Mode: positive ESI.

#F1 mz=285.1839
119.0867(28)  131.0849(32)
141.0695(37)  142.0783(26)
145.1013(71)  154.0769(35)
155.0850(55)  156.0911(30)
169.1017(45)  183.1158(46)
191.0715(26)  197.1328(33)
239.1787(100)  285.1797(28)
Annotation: Ion formula C19H25O2+; adduct and structure open. Confidence 0.91. tR 177 s. CE 15.
Peak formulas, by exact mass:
m/z 239.1787 C18H23+
m/z 197.1328 C15H17+
m/z 183.1158 C14H15+
m/z 169.1017 C13H13+
m/z 155.0850 C12H11+
m/z 145.1013 C11H13+
m/z 141.0695 C11H9+
m/z 131.0849 C10H11+
m/z 119.0867 C9H11+

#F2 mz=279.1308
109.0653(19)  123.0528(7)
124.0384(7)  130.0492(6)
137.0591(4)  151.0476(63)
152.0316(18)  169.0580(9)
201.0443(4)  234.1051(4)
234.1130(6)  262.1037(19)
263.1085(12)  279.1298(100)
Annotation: Ion C12H20N2NaO4+, likely [M+Na]+ of C12H20N2O4; structure open. Likely class: Carboxylic acids and derivatives. Confidence 0.98. tR 182 s. CE 15.
Peak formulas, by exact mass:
m/z 279.1298 precursor
m/z 262.1037 C12H17NNaO4+
m/z 169.0580 C5H10N2NaO3+
m/z 152.0316 C5H7NNaO3+
m/z 151.0476 C5H8N2NaO2+
m/z 137.0591 C8H9O2+
m/z 130.0492 C5H8NO3+
m/z 123.0528 C4H8N2NaO+
m/z 109.0653 C7H9O+
Chance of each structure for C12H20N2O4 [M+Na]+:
C=CCCCCC(=O)NC(CCC(N)=O)C(=O)O (in silico) (0.18)
N(2)-[(2E)-3-methylhex-2-enoyl]-glutamine, CCCC(C)=CC(=O)NC(CCC(N)=O)C(=O)O (0.06)
other (0.76)

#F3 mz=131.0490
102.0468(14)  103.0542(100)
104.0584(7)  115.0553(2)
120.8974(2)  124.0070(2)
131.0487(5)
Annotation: Ion formula C9H7O+; adduct and structure open. Confidence 0.99. tR 236 s. CE 15.
Peak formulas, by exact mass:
m/z 131.0487 precursor
m/z 103.0542 C8H7+
Chance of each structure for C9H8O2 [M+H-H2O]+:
Cinnamic acid, O=C(O)C=Cc1ccccc1 (0.20)
other (0.80)

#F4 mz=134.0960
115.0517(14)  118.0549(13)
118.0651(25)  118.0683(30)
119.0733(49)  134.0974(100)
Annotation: Ion formula C9H12N+; adduct and structure open. Confidence 0.99. tR 258 s. CE 15.
Peak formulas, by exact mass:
m/z 134.0974 precursor
m/z 118.0651 C8H8N+
Chance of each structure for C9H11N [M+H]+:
2-Methylindoline, CC1Cc2ccccc2N1 (0.42)
2,5-dimethyl-6-methylidenecyclohexa-2,4-dien-1-imine, C=C1C(=N)C(C)=CC=C1C (0.04)
other (0.54)

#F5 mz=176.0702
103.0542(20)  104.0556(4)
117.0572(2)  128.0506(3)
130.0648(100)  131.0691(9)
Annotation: Ion formula C10H10NO2+; adduct and structure open. Likely class: Indoles and derivatives. Confidence 1.00. tR 265 s. CE 15.
Peak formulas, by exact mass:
m/z 130.0648 C9H8N+
m/z 103.0542 C8H7+

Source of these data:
MS platform: Waters SYNAPT G2-S
